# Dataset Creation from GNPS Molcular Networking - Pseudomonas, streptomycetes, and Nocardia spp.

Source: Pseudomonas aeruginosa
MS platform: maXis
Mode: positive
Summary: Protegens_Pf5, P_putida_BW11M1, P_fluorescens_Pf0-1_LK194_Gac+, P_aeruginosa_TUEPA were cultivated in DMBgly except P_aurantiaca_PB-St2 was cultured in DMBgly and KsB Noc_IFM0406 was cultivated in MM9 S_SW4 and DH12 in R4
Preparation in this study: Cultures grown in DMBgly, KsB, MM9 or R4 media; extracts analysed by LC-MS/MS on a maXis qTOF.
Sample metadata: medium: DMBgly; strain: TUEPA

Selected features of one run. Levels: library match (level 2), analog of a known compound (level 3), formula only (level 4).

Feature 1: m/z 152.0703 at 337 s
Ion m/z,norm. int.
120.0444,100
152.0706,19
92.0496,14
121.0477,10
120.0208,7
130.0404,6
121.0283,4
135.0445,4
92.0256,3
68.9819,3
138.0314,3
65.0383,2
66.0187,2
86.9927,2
Fragments: 121.0283 C7H5O2+, 120.0444 C7H6NO+, 92.0496 C6H6N+. Likely formula C8H9NO2 ([M+H]+, ion C8H10NO2+).
Possible structures for C8H9NO2 [M+H]+ (probability): Methyl anthranilate, COC(=O)c1ccccc1N (50%); not listed (50%)

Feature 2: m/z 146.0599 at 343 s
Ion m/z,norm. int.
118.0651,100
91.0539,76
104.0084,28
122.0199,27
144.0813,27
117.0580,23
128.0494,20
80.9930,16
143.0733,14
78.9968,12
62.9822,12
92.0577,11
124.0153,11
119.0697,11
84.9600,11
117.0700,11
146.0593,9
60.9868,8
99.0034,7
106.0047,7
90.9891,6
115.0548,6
Fragment formulas: 118.0651 C8H8N+, 91.0539 C7H7+. The ion is C9H8NO+. May be an in-source fragment.

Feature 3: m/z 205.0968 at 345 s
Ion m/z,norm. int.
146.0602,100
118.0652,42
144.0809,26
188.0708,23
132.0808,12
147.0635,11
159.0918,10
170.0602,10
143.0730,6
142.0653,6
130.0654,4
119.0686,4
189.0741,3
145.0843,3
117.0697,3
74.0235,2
Fragments: 188.0708 C11H10NO2+, 159.0918 C10H11N2+, 146.0602 C9H8NO+, 144.0809 C10H10N+, 132.0808 C9H10N+, 118.0652 C8H8N+. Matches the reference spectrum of Tryptophan. Formula C11H12N2O2, ion [M+H]+, structure NC(Cc1c[nH]c2ccccc12)C(=O)O. Regioisomers cannot be ruled out by MS2. Class: Organoheterocyclic compounds / Indoles and derivatives.

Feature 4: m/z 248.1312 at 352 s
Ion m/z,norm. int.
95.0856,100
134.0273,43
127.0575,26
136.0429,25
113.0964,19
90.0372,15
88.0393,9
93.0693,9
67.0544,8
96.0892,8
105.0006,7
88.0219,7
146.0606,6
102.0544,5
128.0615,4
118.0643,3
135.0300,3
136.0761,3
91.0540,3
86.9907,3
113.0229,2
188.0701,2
Fragments: 134.0273 C4H8NO2S+, 95.0856 C7H11+. Likely formula C11H21NO3S ([M+H]+, ion C11H22NO3S+). Class: Carboxylic acids and derivatives.

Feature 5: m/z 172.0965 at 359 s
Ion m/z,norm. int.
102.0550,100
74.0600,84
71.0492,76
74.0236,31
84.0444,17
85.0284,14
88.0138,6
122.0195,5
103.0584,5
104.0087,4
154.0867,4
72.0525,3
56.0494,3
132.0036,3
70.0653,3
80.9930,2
Fragments: 102.0550 C4H8NO2+, 74.0600 C3H8NO+, 71.0492 C4H7O+. [M+H]+ of C4-homoserine lactone (C8H13NO3); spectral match. CCCC(=O)NC1CCOC1=O Stereochemistry is not determined. Class: Organic acids and derivatives / Carboxylic acids and derivatives.

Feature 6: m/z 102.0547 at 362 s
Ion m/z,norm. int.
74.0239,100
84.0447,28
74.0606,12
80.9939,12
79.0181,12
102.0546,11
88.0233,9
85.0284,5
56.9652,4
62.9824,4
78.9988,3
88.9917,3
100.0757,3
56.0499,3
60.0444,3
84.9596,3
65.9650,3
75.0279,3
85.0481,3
Main product ions: 84.0447 C4H6NO+, 74.0606 C3H8NO+, 74.0239 C2H4NO2+. Likely formula C4H7NO2 ([M+H]+, ion C4H8NO2+).
Possible structures (probability): Homoserine lactone, NC1CCOC1=O as [M+H]+ (6%); Homoserine, NC(CCO)C(=O)O as [M+H-H2O]+ (6%); not listed (88%)

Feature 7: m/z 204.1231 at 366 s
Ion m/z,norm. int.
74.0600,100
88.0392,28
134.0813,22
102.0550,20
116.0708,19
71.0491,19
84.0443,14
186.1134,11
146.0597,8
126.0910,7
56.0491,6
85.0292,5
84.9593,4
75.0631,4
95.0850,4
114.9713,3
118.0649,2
Fragment formulas: 88.0392 C3H6NO2+, 74.0600 C3H8NO+. The ion is C9H18NO4+. Class: Carboxylic acids and derivatives.

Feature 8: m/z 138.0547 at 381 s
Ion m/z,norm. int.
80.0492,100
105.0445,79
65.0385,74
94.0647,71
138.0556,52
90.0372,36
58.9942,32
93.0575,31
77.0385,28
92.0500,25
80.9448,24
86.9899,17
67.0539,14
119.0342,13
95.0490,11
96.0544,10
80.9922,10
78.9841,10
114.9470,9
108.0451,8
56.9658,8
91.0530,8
Main product ions: 94.0647 C6H8N+, 80.0492 C5H6N+, 77.0385 C6H5+, 65.0385 C5H5+. The ion is C7H8NO2+. Class: Benzene and substituted derivatives.

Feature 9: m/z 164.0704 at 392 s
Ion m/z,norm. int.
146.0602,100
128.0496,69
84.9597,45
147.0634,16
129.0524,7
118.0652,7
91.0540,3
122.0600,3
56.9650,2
Peaks explained: 146.0602 C9H8NO+, 128.0496 C9H6N+, 118.0652 C8H8N+. Likely formula C9H9NO2 ([M+H]+, ion C9H10NO2+).
Possible structures for C9H9NO2 [M+H]+ (probability): 3-hydroxy-3-methyloxindole, CC1(O)C(=O)Nc2ccccc21 (23%); 2,3-dihydroindole-1-carboxylic acid, O=C(O)N1CCc2ccccc21 (5%); 4-methyl-1,4-dihydro-3,1-benzoxazin-2-one, CC1OC(=O)Nc2ccccc21 (4%); not listed (68%)

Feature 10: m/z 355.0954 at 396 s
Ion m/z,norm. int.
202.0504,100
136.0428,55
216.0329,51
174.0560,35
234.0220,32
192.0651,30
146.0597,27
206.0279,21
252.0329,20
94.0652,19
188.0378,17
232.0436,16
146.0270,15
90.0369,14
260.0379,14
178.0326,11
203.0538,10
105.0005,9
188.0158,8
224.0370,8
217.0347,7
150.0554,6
Main product ions: 234.0220 C11H8NO3S+, 216.0329 C8H10NO4S+, 202.0504 C11H8NO3+, 192.0651 C10H10NO3+, 174.0560 C10H8NO2+, 136.0428 C4H10NO2S+. Likely formula C15H18N2O6S ([M+H]+, ion C15H19N2O6S+). Class: Carboxylic acids and derivatives.

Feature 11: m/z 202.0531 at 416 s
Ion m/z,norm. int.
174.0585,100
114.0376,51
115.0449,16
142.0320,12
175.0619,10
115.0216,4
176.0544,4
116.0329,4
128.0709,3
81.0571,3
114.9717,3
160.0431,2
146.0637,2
Main product ions: 174.0585 C7H12NO2S+, 114.0376 C5H8NS+. The ion is C8H12NO3S+.

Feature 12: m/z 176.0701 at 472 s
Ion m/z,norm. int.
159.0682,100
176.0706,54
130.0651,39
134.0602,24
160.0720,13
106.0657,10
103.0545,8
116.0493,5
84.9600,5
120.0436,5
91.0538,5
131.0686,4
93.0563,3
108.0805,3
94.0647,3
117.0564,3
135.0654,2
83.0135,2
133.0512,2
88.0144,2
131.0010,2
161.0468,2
Fragment formulas: 134.0602 C8H8NO+, 130.0651 C9H8N+, 120.0436 C7H6NO+, 116.0493 C8H6N+, 106.0657 C7H8N+, 103.0545 C8H7+. Likely formula C10H9NO2 ([M+H]+, ion C10H10NO2+). Class: Quinolines and derivatives.
Possible structures for C10H9NO2 [M+H]+ (probability): 1-hydroxy-2-methylquinolin-4-one, Cc1cc(=O)c2ccccc2n1O (46%); not listed (54%)

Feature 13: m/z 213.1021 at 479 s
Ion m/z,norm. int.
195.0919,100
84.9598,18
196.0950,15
Likely formula C13H12N2O ([M+H]+, ion C13H13N2O+).
Possible structures for C13H12N2O [M+H]+ (probability): Cordysinin C, CC(O)c1nccc2c1[nH]c1ccccc12 (8%); 2-(9H-beta-Carbolin-1-yl)ethanol, OCCc1nccc2c1[nH]c1ccccc12 (6%); 1-(1H-perimidin-2-yl)ethanol, CC(O)C1=Nc2cccc3cccc(c23)N1 (4%); 1-(9H-pyrido[3,4-b]indol-3-yl)ethanol, CC(O)c1cc2c(cn1)[nH]c1ccccc12 (3%); not listed (79%)

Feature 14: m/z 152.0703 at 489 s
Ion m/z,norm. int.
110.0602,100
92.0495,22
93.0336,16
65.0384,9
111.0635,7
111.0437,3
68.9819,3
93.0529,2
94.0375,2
Fragment formulas: 110.0602 C6H8NO+, 92.0495 C6H6N+. Likely formula C8H9NO2 ([M+H]+, ion C8H10NO2+).
Possible structures for C8H9NO2 [M+H]+ (probability): Acetaminophen, CC(=O)Nc1ccc(O)cc1 (43%); 2-Acetamidophenol, CC(=O)Nc1ccccc1O (18%); not listed (39%)

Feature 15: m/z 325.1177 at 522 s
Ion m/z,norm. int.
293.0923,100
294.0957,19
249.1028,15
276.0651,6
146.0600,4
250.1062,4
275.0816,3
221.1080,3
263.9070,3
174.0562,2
Fragment formulas: 293.0923 C17H13N2O3+, 276.0651 C17H10NO3+, 249.1028 C16H13N2O+. Likely formula C18H16N2O4 ([M+H]+, ion C18H17N2O4+).

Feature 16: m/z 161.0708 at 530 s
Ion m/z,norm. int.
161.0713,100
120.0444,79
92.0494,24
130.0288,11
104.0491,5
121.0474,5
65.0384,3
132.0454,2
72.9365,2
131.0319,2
Assigned ions: 120.0444 C7H6NO+, 104.0491 C7H6N+, 92.0494 C6H6N+. The ion is C9H9N2O+. Class: Diazanaphthalenes.

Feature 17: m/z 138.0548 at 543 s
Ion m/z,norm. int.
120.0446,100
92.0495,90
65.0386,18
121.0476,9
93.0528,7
Peaks explained: 120.0446 C7H6NO+, 92.0495 C6H6N+. The ion is C7H8NO2+. Class: Benzene and substituted derivatives.

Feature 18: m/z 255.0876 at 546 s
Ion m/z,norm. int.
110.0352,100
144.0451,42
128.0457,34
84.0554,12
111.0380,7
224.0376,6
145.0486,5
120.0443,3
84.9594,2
Assigned ions: 144.0451 C9H6NO+, 128.0457 C4H6N3O2+, 110.0352 C4H4N3O+, 84.0554 C3H6N3+. Likely formula C13H10N4O2 ([M+H]+, ion C13H11N4O2+). Class: Indoles and derivatives.
Possible structures for C13H10N4O2 [M+H]+ (probability): Nc1ncc(C(=O)C(=O)c2c[nH]c3ccccc23)[nH]1 (in silico) (10%); not listed (90%)

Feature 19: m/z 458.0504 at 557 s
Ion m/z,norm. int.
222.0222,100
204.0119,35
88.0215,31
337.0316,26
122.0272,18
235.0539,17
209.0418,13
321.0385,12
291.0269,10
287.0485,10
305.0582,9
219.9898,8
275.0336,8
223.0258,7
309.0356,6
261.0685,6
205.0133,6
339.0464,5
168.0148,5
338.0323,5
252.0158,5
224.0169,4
Fragments: 222.0222 C10H8NO3S+, 204.0119 C10H6NO2S+, 88.0215 C3H6NS+. Likely formula C17H19N3O6S3 ([M+H]+, ion C17H20N3O6S3+). Class: Carboxylic acids and derivatives.

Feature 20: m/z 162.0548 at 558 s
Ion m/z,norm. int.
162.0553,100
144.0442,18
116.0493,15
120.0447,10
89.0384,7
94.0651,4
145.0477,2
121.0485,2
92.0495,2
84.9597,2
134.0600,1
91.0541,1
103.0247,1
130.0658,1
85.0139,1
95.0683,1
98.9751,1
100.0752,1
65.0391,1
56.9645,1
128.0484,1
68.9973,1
Main product ions: 144.0442 C9H6NO+, 120.0447 C7H6NO+, 116.0493 C8H6N+, 89.0384 C7H5+. Likely formula C9H7NO2 ([M+H]+, ion C9H8NO2+). Class: Quinolines and derivatives.

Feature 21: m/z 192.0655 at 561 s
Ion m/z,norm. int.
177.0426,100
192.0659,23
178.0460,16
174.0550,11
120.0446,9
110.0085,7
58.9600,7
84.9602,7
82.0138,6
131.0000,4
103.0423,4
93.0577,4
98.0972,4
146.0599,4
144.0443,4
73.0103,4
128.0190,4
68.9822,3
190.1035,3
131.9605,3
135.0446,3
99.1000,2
Peaks explained: 174.0550 C10H8NO2+, 146.0599 C9H8NO+, 120.0446 C7H6NO+. Likely formula C10H9NO3 ([M+H]+, ion C10H10NO3+).

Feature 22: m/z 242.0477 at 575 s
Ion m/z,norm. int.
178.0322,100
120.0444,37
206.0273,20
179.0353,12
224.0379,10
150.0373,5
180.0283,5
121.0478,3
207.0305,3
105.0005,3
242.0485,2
Peaks explained: 178.0322 C9H8NOS+, 120.0444 C7H6NO+. Likely formula C10H11NO4S ([M+H]+, ion C10H12NO4S+).
Possible structures for C10H11NO4S [M+H]+ (probability): O=C(O)c1ccccc1NC(CS)C(=O)O (in silico) (8%); Oc1ccccc1C1=NC(O)(C(O)O)CS1 (in silico) (4%); not listed (88%)

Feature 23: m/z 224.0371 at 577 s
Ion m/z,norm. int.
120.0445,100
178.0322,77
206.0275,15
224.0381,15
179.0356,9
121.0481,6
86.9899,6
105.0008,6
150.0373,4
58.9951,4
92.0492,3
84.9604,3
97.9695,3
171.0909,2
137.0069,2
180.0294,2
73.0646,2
Main product ions: 178.0322 C9H8NOS+, 120.0445 C7H6NO+, 105.0008 C3H5O2S+, 86.9899 C3H3OS+, 58.9951 C2H3S+. Dihydroaeruginoic acid, C10H9NO3S, [M+H]+, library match (level 2). SMILES O=C(O)C1CSC(c2ccccc2O)=N1. Class: Organic acids and derivatives / Carboxylic acids and derivatives.

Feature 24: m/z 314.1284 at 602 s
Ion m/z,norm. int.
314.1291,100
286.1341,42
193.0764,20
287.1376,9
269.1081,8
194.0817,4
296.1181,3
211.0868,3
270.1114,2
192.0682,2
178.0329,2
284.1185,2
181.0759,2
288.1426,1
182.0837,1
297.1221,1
Fragment formulas: 286.1341 C19H16N3+, 269.1081 C19H13N2+, 193.0764 C13H9N2+. Likely formula C20H15N3O ([M+H]+, ion C20H16N3O+).
Possible structures for C20H15N3O [M+H]+ (probability): O=CNc1ccccc1C1=Nc2ccccc2Nc2ccccc21 (in silico) (15%); not listed (85%)

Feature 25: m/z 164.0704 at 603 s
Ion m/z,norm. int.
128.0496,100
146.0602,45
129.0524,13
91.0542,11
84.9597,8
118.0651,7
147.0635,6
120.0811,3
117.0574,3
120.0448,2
Fragment formulas: 146.0602 C9H8NO+, 128.0496 C9H6N+. Likely formula C9H9NO2 ([M+H]+, ion C9H10NO2+).
Possible structures for C9H9NO2 [M+H]+ (probability): 3-hydroxy-3-methyloxindole, CC1(O)C(=O)Nc2ccccc21 (19%); 2,3-dihydroindole-1-carboxylic acid, O=C(O)N1CCc2ccccc21 (5%); 4-methyl-1,4-dihydro-3,1-benzoxazin-2-one, CC1OC(=O)Nc2ccccc21 (4%); not listed (72%)
